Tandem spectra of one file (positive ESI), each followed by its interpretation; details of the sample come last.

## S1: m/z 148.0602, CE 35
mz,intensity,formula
56.0503,50,C3H6N+ (loss of C2H4O4)
58.0659,67,C3H8N+ (loss of C2H2O4)
74.0243,28,C2H4NO2+ (loss of C3H6O2)
74.0607,42,C3H8NO+ (loss of C2H2O3)
84.0449,16,C4H6NO+ (loss of CH2O2 + H2O)
88.0397,19,C3H6NO2+ (loss of C2H4O2)
90.0555,12,C3H8NO2+ (loss of C2H2O2)
102.0554,100,C4H8NO2+ (loss of CH2O2)
102.0917,84,
106.0502,17,C3H8NO3+ (loss of C2H2O)
Interpretation: C5H10NO4+; most likely C5H9NO4 as [M+H]+. No structure assigned. Likely class: Carboxylic acids and derivatives. RT 5.4 min.
Candidates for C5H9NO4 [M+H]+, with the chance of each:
- threo-beta-Methylaspartic acid, CC(C(=O)O)C(N)C(=O)O 0.30
- 2-amino-4-hydroxy-3-oxopentanoic acid, CC(O)C(=O)C(N)C(=O)O 0.13
- 2-amino-4-formyloxybutanoic acid, NC(CCOC=O)C(=O)O 0.07
- 2-formamido-3-hydroxybutanoic acid, CC(O)C(NC=O)C(=O)O 0.05
- 3-amino-4-hydroxy-2-oxopentanoic acid, CC(O)C(N)C(=O)C(=O)O 0.05
- other 0.40

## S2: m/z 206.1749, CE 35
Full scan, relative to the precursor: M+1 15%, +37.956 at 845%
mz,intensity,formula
57.0706,3,
60.0452,3,
74.0607,7,C3H8NO+
88.0762,9,C4H10NO+
106.0866,100,C4H12NO2+
120.0657,5,C4H10NO3+ (loss of C6H14)
189.0871,3,
206.1751,12,C10H24NO3+ precursor
Interpretation: The ion is C10H24NO3+. RT 5.4 min.

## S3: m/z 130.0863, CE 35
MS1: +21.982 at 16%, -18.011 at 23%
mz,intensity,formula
57.0707,9,C4H9+ (loss of C2H3NO2)
74.0971,6,C4H12N+ (loss of C2O2)
84.0449,77,C4H6NO+ (loss of C2H6O)
84.0814,100,C5H10N+ (loss of CH2O2)
88.0399,7,C3H6NO2+ (loss of C3H6)
88.0762,8,C4H10NO+ (loss of C2H2O)
88.1125,36,
103.0545,20,
112.0760,19,C6H10NO+ (loss of H2O)
130.0863,35,C6H12NO2+ precursor
Interpretation: The ion is C6H12NO2+. RT 5.4 min.

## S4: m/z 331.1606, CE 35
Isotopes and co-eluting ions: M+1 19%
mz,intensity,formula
70.0658,100,C4H8N+
84.0450,13,C4H6NO+
86.0970,10,C5H12N+
118.0864,19,C5H12NO2+
127.0868,97,C6H11N2O+
155.0815,51,C7H11N2O2+
159.0765,46,C6H11N2O3+
187.0713,11,C7H11N2O4+
244.0930,10,C9H14N3O5+ (loss of C4H9NO)
256.1292,14,C11H18N3O4+ (loss of C2H5NO2)
Interpretation: C13H23N4O6+; most likely C13H22N4O6 as [M+H]+. No structure assigned. Likely class: Polypeptides. RT 5.4 min.

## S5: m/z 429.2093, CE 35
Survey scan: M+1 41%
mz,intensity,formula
70.0658,100,C4H8N+
84.0815,13,C5H10N+
86.0970,26,C5H12N+
110.0716,13,C5H8N3+
127.0866,29,C6H11N2O+
129.1025,17,C6H13N2O+
155.0816,28,C7H11N2O2+
187.1078,25,C8H15N2O3+
226.1185,11,C10H16N3O3+
244.1291,99,C10H18N3O4+
Interpretation: C17H29N6O7+; most likely C17H28N6O7 as [M+H]+. No structure assigned. RT 5.4 min.

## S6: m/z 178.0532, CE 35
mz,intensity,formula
60.0451,100,C2H6NO+
74.0607,92,C3H8NO+
86.0606,93,C4H8NO+ (loss of C2H4O2S)
105.0008,55,C3H5O2S+ (loss of C3H7NO)
113.0793,49,
131.0895,37,
132.0481,26,C5H10NOS+ (loss of CH2O2)
159.0849,20,
161.0266,45,C6H9O3S+ (loss of NH3)
178.0531,29,C6H12NO3S+ precursor
Interpretation: C6H12NO3S+; most likely C6H11NO3S as [M+H]+. No structure assigned. RT 5.5 min.

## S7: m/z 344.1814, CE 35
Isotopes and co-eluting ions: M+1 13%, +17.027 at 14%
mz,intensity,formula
70.0658,43,C4H8N+
72.0814,65,C4H10N+
102.0553,17,C4H8NO2+
116.0708,100,C5H10NO2+
181.0967,5,C9H13N2O2+
183.1127,7,C9H15N2O2+
199.1076,11,C9H15N2O3+
201.1233,59,C9H17N2O3+
227.1024,25,C10H15N2O4+
229.1182,34,C10H17N2O4+
Interpretation: C15H26N3O6+; most likely C15H25N3O6 as [M+H]+. No structure assigned. Likely class: Carboxylic acids and derivatives. RT 5.5 min.
Candidates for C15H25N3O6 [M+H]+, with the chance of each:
- Val-Glu-Pro, CC(C)C(N)C(=O)NC(CCC(=O)O)C(=O)N1CCCC1C(=O)O 0.28
- Glu-Val-Pro, CC(C)C(NC(=O)C(N)CCC(=O)O)C(=O)N1CCCC1C(=O)O 0.11
- other 0.61

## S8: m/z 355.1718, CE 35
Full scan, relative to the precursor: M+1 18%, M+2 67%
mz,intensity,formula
101.0714,4,
110.0716,55,C5H8N3+
129.0659,9,C5H9N2O2+
156.0768,100,C6H10N3O2+
209.1035,6,C9H13N4O2+
213.0982,4,
227.1137,11,C9H15N4O3+
284.1351,5,C11H18N5O4+ (loss of C3H5NO)
338.3413,4,
355.1723,14,C14H23N6O5+ precursor
Interpretation: C14H23N6O5+; most likely C14H22N6O5 as [M+H]+. No structure assigned. Likely class: Polypeptides. RT 5.5 min.
Candidates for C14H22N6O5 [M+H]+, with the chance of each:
- CC(N)C(=O)NCC(=O)NC(C)C(=O)NC(Cc1cnc[nH]1)C(=O)O (in silico) 0.12
- other 0.88

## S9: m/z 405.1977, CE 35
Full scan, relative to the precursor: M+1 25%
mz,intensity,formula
70.0658,5,C4H8N+
86.0970,100,C5H12N+
131.0816,7,C5H11N2O2+
132.1019,11,C6H14NO2+
141.0656,5,C6H9N2O2+
159.0761,8,C6H11N2O3+
173.1285,19,C8H17N2O2+
201.1236,7,C9H17N2O3+
247.1289,18,C10H19N2O5+
254.1496,8,C12H20N3O3+
Interpretation: C16H29N4O8+; most likely C16H28N4O8 as [M+H]+. No structure assigned. Likely class: Polypeptides. RT 5.5 min.

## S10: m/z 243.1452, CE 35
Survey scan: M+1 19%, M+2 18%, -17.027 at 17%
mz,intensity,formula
70.0658,100,C4H8N+
84.0450,24,C4H6NO+
86.0969,12,C5H12N+
110.0716,20,C5H8N3+
115.0868,43,C5H11N2O+
127.0867,79,C6H11N2O+
147.0764,14,C5H11N2O3+ (loss of C5H8N2)
155.0814,36,C7H11N2O2+ (loss of C3H8N2O)
187.1077,32,C8H15N2O3+ (loss of C2H4N2)
227.1024,11,
Interpretation: C10H19N4O3+; most likely C10H18N4O3 as [M+H]+. No structure assigned. RT 5.5 min.

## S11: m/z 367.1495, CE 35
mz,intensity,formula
130.0652,21,C9H8N+
144.0809,26,C10H10N+
146.0600,42,C9H8NO+
156.0807,35,C11H10N+
188.0706,100,C11H10NO2+
229.0971,92,C13H13N2O2+
258.1124,26,C15H16NO3+
276.1228,23,C15H18NO4+ (loss of C2H5NO3)
332.1126,54,C17H18NO6+ (loss of H2O + NH3)
349.1390,32,
Interpretation: C17H22N2O7, [M+H]+: 1-beta-D-Glucopyranosyl-L-tryptophan or an isomer (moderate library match). n1(C2OC(CO)C(O)C(O)C2O)cc(CC(N)C(=O)O)c2ccccc21. (Nucleosides, nucleotides, and analogues > Nucleoside and nucleotide analogues). RT 5.5 min.

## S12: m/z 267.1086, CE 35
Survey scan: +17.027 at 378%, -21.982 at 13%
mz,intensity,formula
86.0970,10,C5H12N+
110.0716,54,C5H8N3+
132.1020,9,
137.0458,100,C5H5N4O+
166.0613,10,C7H8N3O2+
176.0818,37,C9H10N3O+ (loss of C2H5NO3)
204.0768,9,C10H10N3O2+ (loss of CH5NO2)
221.1032,44,C10H13N4O2+ (loss of CH2O2)
249.0981,28,C11H13N4O3+ (loss of H2O)
267.1086,61,C11H15N4O4+ precursor
Interpretation: The ion is C11H15N4O4+. Likely class: Carboxylic acids and derivatives. RT 5.6 min.
Candidates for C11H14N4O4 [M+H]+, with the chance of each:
- O=C1CCC(C(=O)NC(Cc2cnc[nH]2)C(=O)O)N1 0.14
- O=C(O)CCC1NC(=O)C(Cc2cnc[nH]2)NC1=O (in silico) 0.06
- other 0.80

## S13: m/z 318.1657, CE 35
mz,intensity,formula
72.0815,67,C4H10N+
86.0970,100,C5H12N+
132.1020,58,C6H14NO2+
141.0660,24,C6H9N2O2+
143.1179,89,C7H15N2O+
148.0603,29,C5H10NO4+
169.0608,73,C7H9N2O3+
171.1125,19,C8H15N2O2+
187.0712,19,C7H11N2O4+
189.1233,20,C8H17N2O3+
Interpretation: C13H24N3O6+; most likely C13H23N3O6 as [M+H]+. No structure assigned. RT 5.6 min.

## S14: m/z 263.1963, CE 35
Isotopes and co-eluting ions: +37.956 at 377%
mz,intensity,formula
70.0658,11,C4H8N+
86.0970,100,C5H12N+
87.1003,13,
120.0809,10,C8H10N+
132.1020,64,C6H14NO2+
157.0761,7,
174.1029,7,
202.0973,10,
219.1240,10,
246.0872,79,
Interpretation: The ion is C12H27N2O4+. Likely class: Carboxylic acids and derivatives. RT 5.6 min.

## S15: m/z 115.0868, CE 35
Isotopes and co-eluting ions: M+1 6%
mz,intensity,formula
70.0658,100,C4H8N+ (loss of CH3NO)
97.0766,7,C5H9N2+ (loss of H2O)
115.0869,25,C5H11N2O+ precursor
Interpretation: The ion is C5H11N2O+. Likely class: Carboxylic acids and derivatives. May be an in-source fragment. RT 5.6 min.

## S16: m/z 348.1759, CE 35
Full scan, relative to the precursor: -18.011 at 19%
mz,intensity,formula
60.0452,19,C2H6NO+
86.0970,61,C5H12N+
102.0554,18,C4H8NO2+
126.0551,31,C6H8NO2+
132.1020,39,C6H14NO2+
154.0499,30,C7H8NO3+
171.0762,31,C7H11N2O3+
173.1285,21,C8H17N2O2+
189.0871,100,C7H13N2O4+
217.0818,34,C8H13N2O5+
Interpretation: C14H26N3O7+; most likely C14H25N3O7 as [M+H]+. No structure assigned. RT 5.6 min.

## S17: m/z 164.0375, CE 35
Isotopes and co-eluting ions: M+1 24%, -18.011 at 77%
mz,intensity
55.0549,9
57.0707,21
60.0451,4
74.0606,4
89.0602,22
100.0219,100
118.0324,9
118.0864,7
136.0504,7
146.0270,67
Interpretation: Not annotated. RT 5.6 min.

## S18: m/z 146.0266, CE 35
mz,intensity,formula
60.0817,2,
67.9458,3,
68.0651,2,
74.0066,3,
74.0243,10,C2H4NO2+ (loss of C3H4S)
87.0445,4,
90.0555,11,
100.0220,100,C4H6NS+ (loss of CH2O2)
118.0325,2,
146.0272,16,C5H8NO2S+ precursor
Interpretation: Best ion formula, uncertain: C5H8NO2S+. RT 5.6 min.

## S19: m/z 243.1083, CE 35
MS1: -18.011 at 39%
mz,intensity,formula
70.0658,100,C4H8N+
84.0449,18,C4H6NO+
110.0716,54,C5H8N3+
115.0869,40,C5H11N2O+
127.0867,54,C6H11N2O+
130.0500,15,C5H8NO3+
147.0764,35,C5H11N2O3+ (loss of C4H4N2O)
155.0815,27,C7H11N2O2+ (loss of C2H4N2O2)
187.1077,16,C8H15N2O3+ (loss of CN2O)
227.1026,13,
Interpretation: The ion is C9H15N4O4+. Likely class: Carboxylic acids and derivatives. RT 5.6 min.

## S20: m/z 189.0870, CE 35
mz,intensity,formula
68.0501,5,C4H6N+
84.0813,4,
86.0606,100,C4H8NO+
98.0604,5,C5H8NO+ (loss of C2H5NO3)
116.0708,10,C5H10NO2+ (loss of C2H3NO2)
126.0914,5,
128.0707,4,C6H10NO2+ (loss of CH3NO2)
130.0500,8,C5H8NO3+ (loss of C2H5NO)
170.0601,7,
189.0870,56,C7H13N2O4+ precursor
Interpretation: The ion is C7H13N2O4+. Likely class: Carboxylic acids and derivatives. RT 5.7 min.

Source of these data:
Species: Bacteroides fragilis
Acquired on: Thermo Q-Exactive HF
Time: 24 h
Method: HILIC-HRMS
Treatment: 13C-labelled inulin tracer
Material: microbial cells
Strain: ATCC 25285
Project: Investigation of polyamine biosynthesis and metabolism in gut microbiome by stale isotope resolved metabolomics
